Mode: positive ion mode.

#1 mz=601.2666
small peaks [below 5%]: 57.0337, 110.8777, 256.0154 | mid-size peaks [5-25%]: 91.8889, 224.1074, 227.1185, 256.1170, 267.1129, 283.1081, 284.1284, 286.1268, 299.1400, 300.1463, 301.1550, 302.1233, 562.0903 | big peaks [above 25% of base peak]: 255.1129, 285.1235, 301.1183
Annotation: Likely formula C33H36N4O7 ([M+H]+, ion C33H37N4O7+). tR 3.1 min.
Annotated peaks: 301.1550: C17H21N2O3+; 301.1183: C16H17N2O4+; 299.1400: C17H19N2O3+; 285.1235: C16H17N2O3+; 284.1284: C17H18NO3+; 283.1081: C16H15N2O3+; 267.1129: C16H15N2O2+; 255.1129: C15H15N2O2+; 227.1185: C14H15N2O+; 224.1074: C15H14NO+

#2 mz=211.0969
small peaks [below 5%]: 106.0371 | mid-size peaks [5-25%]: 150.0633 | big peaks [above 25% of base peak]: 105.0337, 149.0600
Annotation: Likely formula C11H14O4 ([M+H]+, ion C11H15O4+). Class: Benzene and substituted derivatives. tR 3.1 min.
Annotated peaks: 149.0600: C9H9O2+ (C2H6O2 lost); 105.0337: C7H5O+
Chance of each structure for C11H14O4 [M+H]+: 2-(2-Hydroxyethoxy)ethyl benzoate, O=C(OCCOCCO)c1ccccc1 0.60; not listed 0.40

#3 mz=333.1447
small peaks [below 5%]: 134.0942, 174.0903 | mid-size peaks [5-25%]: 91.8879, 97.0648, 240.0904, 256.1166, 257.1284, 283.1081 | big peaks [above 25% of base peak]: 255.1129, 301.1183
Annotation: Likely formula C17H20N2O5 ([M+H]+, ion C17H21N2O5+). tR 3.2 min.
Annotated peaks: 301.1183: C16H17N2O4+ (CH4O lost); 283.1081: C16H15N2O3+ (CH6O2 lost); 257.1284: C15H17N2O2+ (C2H4O3 lost); 255.1129: C15H15N2O2+ (C2H6O3 lost); 97.0648: C6H9O+

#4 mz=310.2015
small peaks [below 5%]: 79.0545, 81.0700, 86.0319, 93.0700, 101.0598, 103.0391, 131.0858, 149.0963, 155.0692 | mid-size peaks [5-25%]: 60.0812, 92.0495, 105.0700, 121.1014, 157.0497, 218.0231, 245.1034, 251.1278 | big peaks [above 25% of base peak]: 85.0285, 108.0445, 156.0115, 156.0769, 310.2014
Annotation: acylcarnitine; CAR 10:3; C17H27NO4; [M+H]+. tR 3.3 min.
Annotated peaks: 310.2014: C17H28NO4+ precursor; 251.1278: C14H19O4+ (C3H9N lost); 157.0497: C7H9O4+; 131.0858: C10H11+; 121.1014: C9H13+; 108.0445: C6H6NO+; 105.0700: C8H9+; 93.0700: C7H9+; 92.0495: C6H6N+; 85.0285: C4H5O2+; 81.0700: C6H9+; 60.0812: C3H10N+

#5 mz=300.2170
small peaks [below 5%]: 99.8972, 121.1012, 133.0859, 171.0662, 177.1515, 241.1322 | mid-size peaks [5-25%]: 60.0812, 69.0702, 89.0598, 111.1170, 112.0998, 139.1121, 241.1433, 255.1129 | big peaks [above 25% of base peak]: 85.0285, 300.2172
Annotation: acylcarnitine; CAR 9:1; C16H29NO4; [M+H]+. tR 3.3 min.
Annotated peaks: 300.2172: C16H30NO4+ precursor; 241.1433: C13H21O4+ (C3H9N lost); 171.0662: C8H11O4+; 139.1121: C9H15O+; 111.1170: C8H15+; 85.0285: C4H5O2+; 69.0702: C5H9+; 60.0812: C3H10N+

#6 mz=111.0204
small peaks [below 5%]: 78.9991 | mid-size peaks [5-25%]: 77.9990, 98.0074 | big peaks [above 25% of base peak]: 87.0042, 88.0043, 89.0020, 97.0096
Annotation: No annotation. tR 3.4 min.

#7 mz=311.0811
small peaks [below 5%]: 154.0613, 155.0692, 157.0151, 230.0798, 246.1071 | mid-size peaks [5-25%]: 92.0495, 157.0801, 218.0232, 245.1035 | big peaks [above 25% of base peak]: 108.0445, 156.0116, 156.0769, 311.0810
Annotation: Putatively Sulfadimethoxine (C12H14N4O4S, [M+H]+): COc1cc(NS(=O)(=O)c2ccc(N)cc2)nc(OC)n1 Could also be Sulfadoxine (COc1ncnc(NS(=O)(=O)c2ccc(N)cc2)c1OC). tR 3.4 min.
Annotated peaks: 311.0810: C12H15N4O4S+ precursor; 245.1035: C12H13N4O2+ (H2O2S lost); 218.0232: C6H8N3O4S+ (C6H7N lost); 156.0769: C6H10N3O2+; 156.0116: C6H6NO2S+; 154.0613: C6H8N3O2+; 108.0445: C6H6NO+; 92.0495: C6H6N+

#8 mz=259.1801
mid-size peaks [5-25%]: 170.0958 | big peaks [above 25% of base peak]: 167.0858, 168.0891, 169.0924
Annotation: No annotation. tR 3.4 min.

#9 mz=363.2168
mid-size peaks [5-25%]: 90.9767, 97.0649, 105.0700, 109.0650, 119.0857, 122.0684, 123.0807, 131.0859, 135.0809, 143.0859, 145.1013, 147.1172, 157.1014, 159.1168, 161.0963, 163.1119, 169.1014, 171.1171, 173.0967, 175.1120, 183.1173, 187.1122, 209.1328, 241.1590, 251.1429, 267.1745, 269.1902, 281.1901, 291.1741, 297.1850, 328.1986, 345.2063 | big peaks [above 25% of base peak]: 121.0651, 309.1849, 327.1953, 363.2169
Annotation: C21H30O5, seen as [M+H]+. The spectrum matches Hydrocortisone, CC12CCC(=O)C=C1CCC1C2C(O)CC2(C)C1CCC2(O)C(=O)CO (MSI level 2). tR 3.4 min.
Annotated peaks: 363.2169: C21H31O5+ precursor; 345.2063: C21H29O4+ (H2O lost); 327.1953: C21H27O3+ (2 H2O lost); 309.1849: C21H25O2+ (3 H2O lost); 297.1850: C20H25O2+ (CH6O3 lost); 291.1741: C21H23O+ (H8O4 lost); 281.1901: C20H25O+ (CH6O4 lost); 269.1902: C19H25O+ (C2H6O4 lost); 267.1745: C19H23O+ (C2H8O4 lost); 251.1429: C18H19O+; 241.1590: C17H21O+; 187.1122: C13H15O+; 183.1173: C14H15+; 175.1120: C12H15O+; 173.0967: C12H13O+; 171.1171: C13H15+; 169.1014: C13H13+; 163.1119: C11H15O+; 161.0963: C11H13O+; 159.1168: C12H15+; 157.1014: C12H13+; 147.1172: C11H15+; 145.1013: C11H13+; 143.0859: C11H11+; 135.0809: C9H11O+; 131.0859: C10H11+; 123.0807: C8H11O+; 121.0651: C8H9O+; 119.0857: C9H11+; 109.0650: C7H9O+; 105.0700: C8H9+; 97.0649: C6H9O+

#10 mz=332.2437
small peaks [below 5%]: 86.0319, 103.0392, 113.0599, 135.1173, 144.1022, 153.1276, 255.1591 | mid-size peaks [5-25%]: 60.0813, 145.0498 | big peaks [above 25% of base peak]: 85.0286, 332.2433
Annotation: Lipid: CAR 10:0;O (C17H33NO5, [M+H]+). tR 3.5 min.
Annotated peaks: 332.2433: C17H34NO5+ precursor; 145.0498: C6H9O4+; 144.1022: C7H14NO2+; 85.0286: C4H5O2+; 60.0813: C3H10N+

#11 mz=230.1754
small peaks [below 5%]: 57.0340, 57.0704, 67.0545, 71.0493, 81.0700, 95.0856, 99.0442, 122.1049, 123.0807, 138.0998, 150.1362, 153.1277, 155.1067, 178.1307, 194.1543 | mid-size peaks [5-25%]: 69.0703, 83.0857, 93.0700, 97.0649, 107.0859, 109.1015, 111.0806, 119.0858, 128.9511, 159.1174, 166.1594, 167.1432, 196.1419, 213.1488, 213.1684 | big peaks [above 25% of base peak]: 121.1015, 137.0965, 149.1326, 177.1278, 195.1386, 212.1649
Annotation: Ion formula C12H24NO3+; adduct and structure open. tR 3.5 min.
Annotated peaks: 213.1488: C12H21O3+ (NH3 lost); 212.1649: C12H22NO2+ (H2O lost); 195.1386: C12H19O2+ (H2O + NH3 lost); 194.1543: C12H20NO+ (2 H2O lost); 177.1278: C12H17O+ (2 H2O + NH3 lost); 167.1432: C11H19O+ (CH5NO2 lost); 166.1594: C11H20N+ (CH2O2 + H2O lost); 159.1174: C12H15+ (H9NO3 lost); 149.1326: C11H17+ (CH7NO3 lost); 137.0965: C9H13O+ (C3H11NO2 lost); 121.1015: C9H13+; 119.0858: C9H11+; 111.0806: C7H11O+; 109.1015: C8H13+; 107.0859: C8H11+; 97.0649: C6H9O+; 93.0700: C7H9+; 83.0857: C6H11+; 69.0703: C5H9+; 67.0545: C5H7+

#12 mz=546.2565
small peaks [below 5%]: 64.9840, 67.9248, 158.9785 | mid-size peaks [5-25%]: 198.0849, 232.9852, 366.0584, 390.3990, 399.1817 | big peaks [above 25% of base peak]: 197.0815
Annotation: Not annotated. tR 3.6 min.

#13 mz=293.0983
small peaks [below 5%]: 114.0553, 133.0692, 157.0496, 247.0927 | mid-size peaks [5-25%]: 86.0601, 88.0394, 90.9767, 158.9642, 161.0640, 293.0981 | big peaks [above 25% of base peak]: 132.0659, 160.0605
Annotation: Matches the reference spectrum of EDTA. Formula C10H16N2O8, ion [M+H]+, structure O=C(O)CN(CCN(CC(=O)O)CC(=O)O)CC(=O)O. tR 3.6 min.
Annotated peaks: 293.0981: C10H17N2O8+ precursor; 247.0927: C9H15N2O6+ (CH2O2 lost); 160.0605: C6H10NO4+; 132.0659: C5H10NO3+; 114.0553: C5H8NO2+; 88.0394: C3H6NO2+; 86.0601: C4H8NO+

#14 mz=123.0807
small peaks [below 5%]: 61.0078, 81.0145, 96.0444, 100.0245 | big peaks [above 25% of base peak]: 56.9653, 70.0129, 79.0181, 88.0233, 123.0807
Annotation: Likely formula C8H10O ([M+H]+, ion C8H11O+). tR 3.7 min.
Annotated peaks: 123.0807: C8H11O+ precursor; 79.0181: C5H3O+ (C3H8 lost)

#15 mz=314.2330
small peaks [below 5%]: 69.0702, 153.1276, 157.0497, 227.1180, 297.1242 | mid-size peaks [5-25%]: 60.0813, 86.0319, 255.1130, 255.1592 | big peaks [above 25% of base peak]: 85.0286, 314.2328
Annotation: Lipid: CAR 10:1 (C17H31NO4, [M+H]+). The chain is known only by its carbons and double bonds. tR 3.7 min.
Annotated peaks: 314.2328: C17H32NO4+ precursor; 255.1592: C14H23O4+ (C3H9N lost); 153.1276: C10H17O+; 85.0286: C4H5O2+; 69.0702: C5H9+; 60.0813: C3H10N+

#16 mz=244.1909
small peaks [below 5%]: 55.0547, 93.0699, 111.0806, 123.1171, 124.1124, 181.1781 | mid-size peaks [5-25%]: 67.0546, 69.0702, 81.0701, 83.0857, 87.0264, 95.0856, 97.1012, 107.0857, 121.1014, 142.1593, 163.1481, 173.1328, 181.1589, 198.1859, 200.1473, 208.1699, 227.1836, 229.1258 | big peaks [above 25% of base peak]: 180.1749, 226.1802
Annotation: Likely formula C13H25NO3 ([M+H]+, ion C13H26NO3+). Class: Fatty Acyls. tR 3.8 min.
Annotated peaks: 226.1802: C13H24NO2+ (H2O lost); 208.1699: C13H22NO+ (2 H2O lost); 198.1859: C12H24NO+ (CH2O2 lost); 181.1589: C12H21O+ (CH5NO2 lost); 180.1749: C12H22N+ (CH2O2 + H2O lost); 173.1328: C13H17+ (H9NO3 lost); 163.1481: C12H19+ (CH7NO3 lost); 142.1593: C9H20N+; 121.1014: C9H13+; 107.0857: C8H11+; 97.1012: C7H13+; 95.0856: C7H11+; 83.0857: C6H11+; 81.0701: C6H9+; 69.0702: C5H9+; 67.0546: C5H7+; 55.0547: C4H7+
Chance of each structure for C13H25NO3 [M+H]+: 13-amino-13-oxotridecanoic acid, NC(=O)CCCCCCCCCCCC(=O)O (in silico) 0.21; not listed 0.79

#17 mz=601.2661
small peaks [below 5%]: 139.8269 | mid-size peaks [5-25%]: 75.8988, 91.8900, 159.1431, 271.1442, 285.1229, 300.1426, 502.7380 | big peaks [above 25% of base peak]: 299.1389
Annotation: Likely formula C33H36N4O7 ([M+H]+, ion C33H37N4O7+). tR 3.8 min.
Annotated peaks: 299.1389: C17H19N2O3+; 285.1229: C16H17N2O3+; 271.1442: C16H19N2O2+
Chance of each structure for C33H36N4O7 [M+H]+: C=CC1=C(C)C(=Cc2[nH]c(Cc3[nH]c(C=C4NC(=O)C(C)=C4C=C)c(C)c3CCC(=O)O)c(CCC(=O)O)c2C)[NH+]([O-])C1=O 0.05; C=CC1=C(C)C(=Cc2[nH]c(Cc3[nH]c(C4OC45NC(=O)C(C)=C5C=C)c(C)c3CCC(=O)O)c(CCC(=O)O)c2C)NC1=O 0.04; C=CC1=C(C)C(=Cc2[nH]c(Cc3[nH]c(C=C4NC(=O)C(C)=C4C4CO4)c(C)c3CCC(=O)O)c(CCC(=O)O)c2C)NC1=O (in silico) 0.04; not listed 0.87

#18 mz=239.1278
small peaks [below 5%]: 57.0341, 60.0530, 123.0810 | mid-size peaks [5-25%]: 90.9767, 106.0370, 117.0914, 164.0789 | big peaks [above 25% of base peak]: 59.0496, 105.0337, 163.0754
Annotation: Likely formula C13H18O4 ([M+H]+, ion C13H19O4+). Class: Benzene and substituted derivatives. tR 3.8 min.
Annotated peaks: 163.0754: C10H11O2+ (C3H8O2 lost); 123.0810: C8H11O+; 117.0914: C6H13O2+; 105.0337: C7H5O+; 59.0496: C3H7O+; 57.0341: C3H5O+
Chance of each structure for C13H18O4 [M+H]+: 1-(1-hydroxypropan-2-yloxy)propan-2-yl benzoate, CC(CO)OCC(C)OC(=O)c1ccccc1 0.05; 3-(3-hydroxypropoxy)propyl benzoate, O=C(OCCCOCCCO)c1ccccc1 0.04; 1-(2-hydroxypropoxy)propan-2-yl benzoate, CC(O)COCC(C)OC(=O)c1ccccc1 0.03; not listed 0.88

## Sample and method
Organism or sample type: Homo sapiens
Mass spectrometer: Q Exactive
Study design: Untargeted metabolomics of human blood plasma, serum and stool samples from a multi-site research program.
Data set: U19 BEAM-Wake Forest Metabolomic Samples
Tags: Serum, Plasma, Fecal
